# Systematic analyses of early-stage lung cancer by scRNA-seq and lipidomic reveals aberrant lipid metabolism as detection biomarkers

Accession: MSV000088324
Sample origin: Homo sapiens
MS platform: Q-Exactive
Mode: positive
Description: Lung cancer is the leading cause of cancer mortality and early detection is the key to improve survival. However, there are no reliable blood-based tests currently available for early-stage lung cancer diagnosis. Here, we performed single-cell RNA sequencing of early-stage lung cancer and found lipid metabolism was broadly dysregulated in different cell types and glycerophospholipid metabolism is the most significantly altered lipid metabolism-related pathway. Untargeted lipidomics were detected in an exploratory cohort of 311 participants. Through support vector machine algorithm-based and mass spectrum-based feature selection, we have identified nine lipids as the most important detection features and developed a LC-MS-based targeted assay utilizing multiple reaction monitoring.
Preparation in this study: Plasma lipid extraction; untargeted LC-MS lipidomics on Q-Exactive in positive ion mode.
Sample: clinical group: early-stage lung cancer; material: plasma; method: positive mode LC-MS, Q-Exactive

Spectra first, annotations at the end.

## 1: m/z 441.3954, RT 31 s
71.086 <100> (C5H11+), 111.045 <85> (C6H7O2+), 129.055 <84> (C6H9O3+), 101.061 <75> (C5H9O2+), 57.071 <60> (C4H9+), 147.065 <54> (C6H11O4+), 85.102 <45> (C6H13+), 83.050 <15> (C5H7O+), 59.061 <14>, 241.180 <14> (C14H25O3+), 311.257 <11>, 91.930 <8>, 132.130 <8>, 59.050 <8> (C3H7O+), 298.061 <7>, 87.044 <7> (C4H7O2+), 58.074 <6>
## 2: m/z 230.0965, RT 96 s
127.033 <100> (C5H7N2S+ (loss of C4H9NO2)), 100.076 <69> (C5H10NO+ (loss of C4H6N2OS)), 186.107 <46> (C8H16N3S+ (loss of CO2)), 203.103 <41>, 102.056 <37> (C4H8NO2+ (loss of C5H8N2S)), 116.071 <34> (C5H10NO2+ (loss of C4H6N2S)), 60.082 <29> (C3H10N+ (loss of C6H6N2O2S)), 230.097 <15> (precursor), 157.098 <11> (C7H13N2O2+ (loss of C2H3NS)), 70.066 <9> (C4H8N+ (loss of C5H8N2O2S)), 126.092 <8> (C7H12NO+ (loss of C2H4N2OS)), 128.071 <8> (C6H10NO2+ (loss of C3H6N2S)), 56.050 <7> (C3H6N+ (loss of C6H10N2O2S)), 58.066 <6> (C3H8N+ (loss of C6H8N2O2S)), 114.092 <6> (C6H12NO+ (loss of C3H4N2OS)), 171.076 <5>, 84.082 <5> (C5H10N+ (loss of C4H6N2O2S)), 69.058 <5>, 81.034 <5> (C5H5O+ (loss of C4H11N3OS)), 189.095 <4>, 114.056 <4> (C5H8NO2+ (loss of C4H8N2S)), 100.022 <4>, 142.087 <4>, 143.082 <4>, 59.061 <3>, 158.028 <3>
## 3: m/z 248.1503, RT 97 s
85.029 <100> (C4H5O2+ (loss of C7H17NO3)), 248.150 <58> (precursor), 118.087 <25> (C5H12NO2+ (loss of C6H10O3)), 81.034 <21> (C5H5O+ (loss of C6H17NO4)), 132.139 <18> (C7H18NO+ (loss of C4H4O4)), 60.082 <18> (C3H10N+ (loss of C8H12O5)), 189.076 <14> (C8H13O5+ (loss of C3H9N)), 127.039 <13> (C6H7O3+ (loss of C5H15NO2)), 87.045 <11> (C4H7O2+ (loss of C7H15NO3)), 109.029 <9> (C6H5O2+ (loss of C5H17NO3)), 97.029 <8> (C5H5O2+ (loss of C6H17NO3)), 99.045 <6> (C5H7O2+ (loss of C6H15NO3)), 103.039 <6> (C4H7O3+ (loss of C7H15NO2)), 188.071 <5>, 124.087 <5>, 157.025 <5>, 160.061 <5> (C6H10NO4+ (loss of C5H12O)), 105.055 <5> (C4H9O3+ (loss of C7H13NO2)), 82.037 <4>, 144.103 <4> (C7H14NO2+ (loss of C4H8O3)), 189.095 <4>, 86.032 <4>, 200.031 <4>, 128.043 <4>, 146.060 <4>, 86.097 <4>
## 4: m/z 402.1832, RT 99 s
402.184 <100> (precursor), 103.040 <44> (C4H7O3+), 89.061 <19>, 385.208 <14>, 358.194 <12> (C20H25FN3O2+ (loss of CO2)), 110.097 <9> (C7H12N+), 261.104 <9> (C14H14FN2O2+ (loss of C7H11NO2)), 133.086 <8>, 129.019 <8> (C5H5O4+), 382.177 <5> (C21H24N3O4+ (loss of HF)), 185.082 <4> (C9H13O4+), 59.061 <4> (C2H7N2+), 157.014 <4>, 231.094 <3> (C13H12FN2O+ (loss of C8H13NO3)), 96.082 <3> (C6H10N+), 177.112 <3>, 305.094 <3> (C15H14FN2O4+ (loss of C6H11N)), 87.045 <3> (C4H7O2+), 234.079 <3> (C12H12NO4+ (loss of C9H13FN2)), 364.166 <2> (C21H22N3O3+ (loss of H3FO)), 88.113 <2> (C5H14N+), 59.050 <2> (C3H7O+), 247.089 <2> (C13H12FN2O2+ (loss of C8H13NO2)), 359.196 <2>, 114.067 <2> (C4H8N3O+), 104.043 <2>, 323.165 <2>, 98.097 <2> (C6H12N+), 386.212 <2>, 147.066 <2> (C6H11O4+), 235.119 <2>, 260.061 <2>, 72.082 <2> (C4H10N+), 262.107 <2>, 139.003 <2>, 259.089 <2>
## 5: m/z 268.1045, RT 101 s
136.062 <100> (C5H6N5+ (loss of C5H8O4)), 116.144 <28>, 268.105 <13> (precursor), 137.067 <4>, 88.113 <3>
## 6: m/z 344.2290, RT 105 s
88.113 <100>, 89.060 <93> (C4H9O2+), 327.202 <72> (C14H31O8+ (loss of NH3)), 133.086 <50> (C6H13O3+), 59.061 <31>, 205.072 <15>, 187.061 <14> (C8H11O5+ (loss of C6H23NO3)), 177.113 <13> (C8H17O4+ (loss of C6H17NO4)), 135.081 <11> (C9H11O+), 85.029 <10> (C4H5O2+), 97.029 <9> (C5H5O2+), 69.034 <9> (C4H5O+), 328.205 <9>, 267.112 <8>, 145.050 <8> (C6H9O4+ (loss of C8H25NO4)), 109.029 <7> (C6H5O2+), 165.076 <7> (C6H13O5+ (loss of C8H21NO3)), 119.050 <6> (C8H7O+), 127.039 <6> (C6H7O3+), 102.092 <6>, 87.045 <6> (C4H7O2+), 129.055 <5> (C6H9O3+), 81.034 <5> (C5H5O+), 253.098 <5>, 107.086 <4> (C8H11+), 90.064 <4>
## 7: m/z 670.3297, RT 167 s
653.302 <100> (C35H38FN8O4+ (loss of NH3)), 654.304 <31>, 337.025 <30>, 579.228 <27> (C33H30FN5O4+•), 523.166 <26> (C29H22FN5O4+•), 83.050 <25> (C5H7O+), 597.240 <24> (C31H30FN8O4+ (loss of C4H11N)), 59.061 <22> (C2H7N2+), 635.294 <20> (C35H36FN8O3+ (loss of H2O + NH3)), 145.102 <15> (C11H13+), 541.179 <15> (C27H22FN8O4+ (loss of C8H19N)), 525.180 <15> (C27H22FN8O3+ (loss of C8H19NO)), 165.091 <15>, 109.102 <9> (C8H13+), 469.119 <9> (C23H14FN8O3+), 57.071 <9> (C4H9+), 393.086 <8>, 239.047 <7>, 391.070 <7> (C17H8FN8O3+), 147.117 <7> (C11H15+), 467.102 <7>, 137.098 <5>, 581.241 <4>, 636.294 <4>, 580.230 <4>, 119.086 <4>, 598.243 <3>
## 8: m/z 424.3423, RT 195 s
85.029 <100> (C4H5O2+), 88.113 <89> (C5H14N+), 424.343 <67> (precursor), 60.082 <11> (C3H10N+), 69.071 <7> (C5H9+), 83.086 <5> (C6H11+), 81.071 <3>, 144.102 <3>, 59.061 <3>, 95.086 <3>
## 9: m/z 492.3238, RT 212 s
251.048 <100> (C12H12O4P+), 363.174 <87> (C20H28O4P+ (loss of C8H19N)), 307.111 <78> (C16H20O4P+ (loss of C12H27N)), 475.299 <61> (C28H44O4P+ (loss of NH3)), 59.061 <54>, 419.236 <46> (C24H36O4P+ (loss of C4H11N)), 102.129 <30>, 88.113 <23>, 89.061 <23>, 57.071 <20> (C4H9+), 476.300 <17>, 364.176 <17>, 85.029 <11>, 91.931 <5>, 420.238 <5>, 308.113 <5>, 315.128 <4>, 119.050 <4> (C8H7O+)
## 10: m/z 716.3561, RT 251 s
103.040 <100> (C4H7O3+), 315.129 <63>, 716.355 <25> (precursor), 80.949 <21>, 73.029 <10> (C3H5O2+), 91.933 <9>, 659.283 <8>, 89.060 <8>, 316.132 <7>, 59.050 <4> (C3H7O+), 71.086 <4>, 57.071 <4>, 59.061 <4>, 359.155 <3>
## 11: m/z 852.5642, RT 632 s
184.074 <100> (C5H15NO4P+), 575.506 <36> (C37H67O4+), 86.097 <18>, 125.000 <11> (C2H6O4P+), 95.086 <9> (C7H11+), 81.071 <8> (C6H9+), 185.078 <8>, 576.507 <8>, 67.055 <6> (C5H7+), 91.929 <5>, 109.102 <4>, 60.082 <3>
## 12: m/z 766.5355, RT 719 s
146.982 <100> (C2H5NaO4P+), 184.074 <79>, 766.539 <71> (precursor), 86.097 <61> (C5H12N+), 707.464 <20> (C38H69NaO8P+ (loss of C3H9N)), 583.474 <19>, 95.086 <18> (C7H11+), 81.071 <17> (C6H9+), 67.055 <11> (C5H7+), 71.086 <11> (C5H11+), 59.061 <9>, 104.108 <6> (C5H14NO+), 71.074 <6>, 561.488 <5>, 125.000 <5>, 79.055 <5> (C6H7+), 109.102 <4> (C8H13+), 57.071 <4> (C4H9+), 708.464 <4>, 69.071 <3>, 263.233 <3>, 85.102 <3>, 83.086 <3>
## 13: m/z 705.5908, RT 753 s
184.074 <100> (C5H15NO4P+), 86.097 <16> (C5H12N+), 125.000 <11> (C2H6O4P+), 185.078 <5>, 705.593 <4> (precursor), 60.082 <3>
## 14: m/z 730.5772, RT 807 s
184.074 <100> (C5H15NO4P+), 589.557 <63> (C39H73O3+ (loss of C2H8NO4P)), 69.071 <34> (C5H9+), 83.086 <30> (C6H11+), 97.102 <23> (C7H13+), 590.562 <19>, 86.097 <14> (C5H12N+), 57.071 <13> (C4H9+), 55.055 <11> (C4H7+), 71.086 <11> (C5H11+), 125.000 <10> (C2H6O4P+), 111.118 <10> (C8H15+), 95.086 <9> (C7H11+), 81.071 <8> (C6H9+), 91.930 <8>, 59.061 <6>, 85.102 <6> (C6H13+), 67.055 <6> (C5H7+), 109.102 <5> (C8H13+), 73.029 <5> (C3H5O2+), 88.113 <4> (C5H14N+), 308.296 <4> (C20H38NO+), 57.034 <4> (C3H5O+), 60.082 <4>
## 15: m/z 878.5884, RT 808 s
184.074 <100>, 146.982 <84> (C2H5NaO4P+), 810.600 <72>, 86.097 <46> (C5H12N+), 811.605 <30>, 627.534 <22>, 605.553 <15>, 751.528 <9>, 628.535 <8>, 125.001 <8>, 81.071 <7> (C6H9+), 95.087 <7> (C7H11+), 71.086 <6> (C5H11+), 91.930 <5>, 85.102 <5> (C6H13+), 69.071 <5> (C5H9+), 83.086 <4> (C6H11+), 67.055 <4>, 109.102 <4>, 878.593 <4> (precursor), 71.074 <4>
## 16: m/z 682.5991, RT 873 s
493.427 <100> (C31H57O4+ (loss of C10H23NO2)), 59.061 <74>, 383.317 <70> (C23H43O4+), 95.086 <40> (C7H11+), 71.086 <35> (C5H11+), 81.071 <33> (C6H9+), 155.143 <28> (C10H19O+), 85.102 <22> (C6H13+), 494.432 <20>, 57.071 <17> (C4H9+), 67.055 <17> (C5H7+), 69.071 <15> (C5H9+), 83.086 <12> (C6H11+), 384.320 <11>, 97.102 <8> (C7H13+), 121.102 <8> (C9H13+), 109.102 <7> (C8H13+), 137.133 <6> (C10H17+), 88.113 <5> (C5H14N+), 135.117 <5> (C10H15+), 107.086 <5> (C8H11+), 102.128 <5> (C6H16N+), 552.607 <5>, 60.065 <4>, 55.055 <4> (C4H7+), 93.071 <4> (C7H9+), 91.931 <3>
## 17: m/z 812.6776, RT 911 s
184.074 <100> (C9H12O4+•), 467.411 <30> (C29H55O4+), 86.097 <19> (C5H12N+), 95.086 <15> (C7H11+), 81.071 <12> (C6H9+), 71.086 <11> (C5H11+), 125.000 <11>, 85.102 <8> (C6H13+), 67.055 <8> (C5H7+), 57.071 <7> (C4H9+), 539.411 <6> (C35H55O4+), 91.055 <6> (C7H7+), 468.415 <6>, 109.102 <6> (C8H13+), 88.113 <6> (C5H14N+), 623.508 <5> (C41H67O4+ (loss of C10H23NO2)), 93.071 <5> (C7H9+), 59.061 <5>, 79.055 <4> (C6H7+), 105.071 <4> (C8H9+), 155.144 <4> (C10H19O+), 311.237 <4> (C22H31O+), 60.082 <4>, 131.086 <4>, 69.071 <4>, 119.086 <3>, 159.117 <3>, 279.233 <3>, 133.102 <3>, 83.086 <3>, 117.071 <3>, 185.078 <3>
## 18: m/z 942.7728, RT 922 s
907.739 <100>, 81.071 <83> (C6H9+), 67.055 <71> (C5H7+), 597.490 <66> (C37H66NaO4+), 95.086 <65> (C7H11+), 79.055 <48> (C6H7+), 93.071 <45> (C7H9+), 91.055 <40> (C7H7+), 107.086 <29> (C8H11+), 109.102 <29> (C8H13+), 121.102 <29> (C9H13+), 105.071 <27> (C8H9+), 69.071 <26> (C5H9+), 598.493 <25>, 119.086 <21> (C9H11+), 133.102 <19> (C10H13+), 906.729 <17>, 647.507 <17>, 131.086 <17> (C10H11+), 645.488 <16>, 905.724 <16>, 117.071 <15> (C9H9+), 135.117 <15> (C10H15+), 83.086 <15> (C6H11+), 145.102 <14> (C11H13+), 88.113 <14> (C5H14N+), 123.117 <13> (C9H15+), 71.087 <12> (C5H11+), 91.931 <12>, 161.133 <10> (C12H17+), 184.074 <9> (C10H11NNaO+), 159.117 <9> (C12H15+), 337.274 <9> (C19H38NaO3+), 147.117 <9> (C11H15+), 149.133 <8> (C11H17+), 854.724 <8>

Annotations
1 (441.3954): Ion C27H53O4+, likely [M+H]+ of C27H52O4; structure open. Likely class: Fatty Acyls.
Ranked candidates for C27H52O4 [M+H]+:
  CCCCCCCCCCCCCOC(=O)CCCCC(=O)OCCCCCCCC (in silico) (0.14)
  none of these (0.86)
2 (230.0965): Ion formula C9H16N3O2S+; adduct and structure open. Likely class: Carboxylic acids and derivatives.
3 (248.1503): Level 3: CAR 4:0;O | C11H21NO5 | [M+H]+. The places of the oxygens and of any double bond are not determined.
4 (402.1832): moxifloxacin, COc1c(N2CC3CCCNC3C2)c(F)cc2c(=O)c(C(=O)O)cn(C3CC3)c12 or a close isomer (C21H24FN3O4, [M+H]+). Likely class: Quinolines and derivatives.
Ranked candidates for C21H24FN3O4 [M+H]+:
  moxifloxacin, COc1c(N2CC3CCCNC3C2)c(F)cc2c(=O)c(C(=O)O)cn(C3CC3)c12 (0.46)
  COc1cc2c(=O)c(C(=O)O)cn(C3CC3)c2c(F)c1N1CC2CCCNC2C1 (0.03)
  none of these (0.51)
5 (268.1045): Ion C10H14N5O4+, likely [M+H]+ of C10H13N5O4; structure open. Likely class: Purine nucleosides.
Ranked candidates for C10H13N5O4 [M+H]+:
  Adenosine, Nc1ncnc2c1ncn2C1OC(CO)C(O)C1O (0.33)
  2-(hydroxymethyl)-5-(2-imino-1H-purin-9-yl)oxolane-3,4-diol, N=c1nc2c(c[nH]1)ncn2C1OC(CO)C(O)C1O (0.03)
  none of these (0.64)
6 (344.2290): Ion formula C14H34NO8+; adduct and structure open.
7 (670.3297): Precursor ion composition C35H41FN9O4+; no structure assigned.
8 (424.3423): acylcarnitine; CAR 18:2; C25H45NO4; [M+H]+.
9 (492.3238): Ion formula C28H47NO4P+; adduct and structure open. Likely class: Organic phosphoric acids and derivatives.
10 (716.3561): Best formula C39H44F3N7O3 as [M+H]+; not identified further.
11 (852.5642): Ion formula probably C43H83NO13P+. Another ion of the same compound would help confirm this.
12 (766.5355): Ion C41H78NNaO8P+, likely [M+Na]+ of C41H78NO8P; structure open. Likely class: Glycerophospholipids.
13 (705.5908): sphingomyelin; SM 34:0;O2; C39H81N2O6P; [M+H]+.
14 (730.5772): Ion formula C41H81NO7P+; adduct and structure open. Likely class: Glycerophospholipids.
15 (878.5884): Ion formula C47H86NNaO10P+; adduct and structure open. Another ion of the same compound would help confirm this.
16 (682.5991): Level 3: TG 38:1 | C41H76O6 | [M+NH4]+. Only the total of carbons and double bonds is known.
17 (812.6776): Formula only (level 4): ion C51H90NO6+; adduct uncertain.
18 (942.7728): Ion formula C56H105NNaO8+; adduct and structure open. Another ion of the same compound would help confirm this.
